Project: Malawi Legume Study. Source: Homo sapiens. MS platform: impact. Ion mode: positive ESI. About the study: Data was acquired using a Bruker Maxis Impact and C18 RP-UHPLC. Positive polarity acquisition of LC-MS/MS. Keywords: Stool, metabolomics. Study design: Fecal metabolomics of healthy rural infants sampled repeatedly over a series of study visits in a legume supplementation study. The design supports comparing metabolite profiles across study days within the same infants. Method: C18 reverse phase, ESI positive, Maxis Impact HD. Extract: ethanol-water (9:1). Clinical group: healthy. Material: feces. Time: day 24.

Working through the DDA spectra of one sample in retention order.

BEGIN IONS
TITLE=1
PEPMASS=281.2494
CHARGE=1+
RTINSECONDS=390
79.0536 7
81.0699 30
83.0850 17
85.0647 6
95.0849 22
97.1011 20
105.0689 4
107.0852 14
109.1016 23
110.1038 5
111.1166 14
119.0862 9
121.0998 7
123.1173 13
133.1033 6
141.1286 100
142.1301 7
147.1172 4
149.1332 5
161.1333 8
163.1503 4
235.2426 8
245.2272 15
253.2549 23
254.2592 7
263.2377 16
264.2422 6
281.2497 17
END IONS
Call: Ion formula C18H33O2+; adduct and structure open.
Annotated peaks: 281.2497 = C18H33O2+ precursor; 263.2377 = C18H31O+; 245.2272 = C18H29+; 235.2426 = C17H31+; 149.1332 = C11H17+; 147.1172 = C11H15+; 141.1286 = C9H17O+; 123.1173 = C9H15+; 119.0862 = C9H11+; 111.1166 = C8H15+; 109.1016 = C8H13+; 107.0852 = C8H11+; 105.0689 = C8H9+; 97.1011 = C7H13+; 95.0849 = C7H11+; 85.0647 = C5H9O+; 83.0850 = C6H11+; 81.0699 = C6H9+; 79.0536 = C6H7+

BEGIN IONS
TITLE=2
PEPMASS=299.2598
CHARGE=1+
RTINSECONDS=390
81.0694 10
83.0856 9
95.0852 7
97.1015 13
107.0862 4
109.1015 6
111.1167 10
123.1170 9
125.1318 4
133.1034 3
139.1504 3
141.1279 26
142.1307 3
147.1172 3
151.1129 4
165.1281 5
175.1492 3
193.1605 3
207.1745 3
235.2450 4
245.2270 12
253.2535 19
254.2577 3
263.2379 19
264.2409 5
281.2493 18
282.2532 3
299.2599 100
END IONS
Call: Ion C18H35O3+, likely [M+H]+ of C18H34O3; structure open.
Annotated peaks: 299.2599 = C18H35O3+ precursor; 281.2493 = C18H33O2+; 263.2379 = C18H31O+; 253.2535 = C17H33O+; 245.2270 = C18H29+; 151.1129 = C10H15O+; 147.1172 = C11H15+; 141.1279 = C9H17O+; 125.1318 = C9H17+; 123.1170 = C9H15+; 111.1167 = C8H15+; 109.1015 = C8H13+; 107.0862 = C8H11+; 97.1015 = C7H13+; 95.0852 = C7H11+; 83.0856 = C6H11+; 81.0694 = C6H9+
Structure candidates for C18H34O3 [M+H]+, most likely first: 10-Oxooctadecanoic acid, CCCCCCCCC(=O)CCCCCCCCC(=O)O (26%); FA 18:1+1O, CCCCCCCCC1OC1CCCCCCCC(=O)O (5%); other (69%)

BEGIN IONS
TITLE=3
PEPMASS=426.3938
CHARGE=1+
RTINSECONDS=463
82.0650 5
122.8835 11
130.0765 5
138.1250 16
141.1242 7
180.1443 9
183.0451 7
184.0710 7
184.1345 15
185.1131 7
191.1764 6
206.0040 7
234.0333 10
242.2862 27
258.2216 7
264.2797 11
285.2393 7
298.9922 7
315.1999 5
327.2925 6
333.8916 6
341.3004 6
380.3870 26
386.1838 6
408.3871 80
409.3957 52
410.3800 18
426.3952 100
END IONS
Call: Ion formula C26H52NO3+; adduct and structure open.
Annotated peaks: 426.3952 = C26H52NO3+ precursor; 408.3871 = C26H50NO2+; 380.3870 = C25H50NO+; 242.2862 = C16H36N+; 184.1345 = C10H18NO2+; 82.0650 = C5H8N+

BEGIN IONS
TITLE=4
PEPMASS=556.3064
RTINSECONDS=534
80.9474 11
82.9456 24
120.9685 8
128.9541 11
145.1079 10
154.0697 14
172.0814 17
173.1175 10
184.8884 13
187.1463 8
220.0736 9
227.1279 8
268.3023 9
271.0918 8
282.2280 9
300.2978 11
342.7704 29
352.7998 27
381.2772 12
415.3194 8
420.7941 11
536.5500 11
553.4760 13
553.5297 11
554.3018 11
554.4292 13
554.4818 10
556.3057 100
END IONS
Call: No annotation.

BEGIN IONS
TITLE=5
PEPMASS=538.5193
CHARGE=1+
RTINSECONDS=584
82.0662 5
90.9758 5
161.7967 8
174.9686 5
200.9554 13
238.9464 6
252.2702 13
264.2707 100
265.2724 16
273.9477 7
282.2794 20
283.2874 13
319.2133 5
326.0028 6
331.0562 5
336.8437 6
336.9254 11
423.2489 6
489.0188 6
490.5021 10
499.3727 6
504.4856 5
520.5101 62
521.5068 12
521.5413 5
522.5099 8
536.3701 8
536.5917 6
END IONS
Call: Lipid: Cer 18:1;O2/16:0 (C34H67NO3, [M+H]+).
Annotated peaks: 520.5101 = C34H66NO2+; 490.5021 = C33H64NO+; 282.2794 = C18H36NO+; 264.2707 = C18H34N+; 252.2702 = C17H34N+; 82.0662 = C5H8N+

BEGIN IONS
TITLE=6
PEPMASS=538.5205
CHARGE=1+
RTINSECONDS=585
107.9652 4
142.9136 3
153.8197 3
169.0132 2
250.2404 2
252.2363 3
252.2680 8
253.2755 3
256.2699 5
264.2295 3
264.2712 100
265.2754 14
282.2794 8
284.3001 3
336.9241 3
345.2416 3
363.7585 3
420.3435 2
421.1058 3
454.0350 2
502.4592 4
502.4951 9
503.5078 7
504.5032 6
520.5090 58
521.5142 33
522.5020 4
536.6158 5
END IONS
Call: Fragments are those of a ceramide. Mass fits Cer 18:1;O2/16:0, C34H67NO3, as [M+H]+.
Annotated peaks: 520.5090 = C34H66NO2+; 502.4951 = C34H64NO+; 282.2794 = C18H36NO+; 252.2680 = C17H34N+
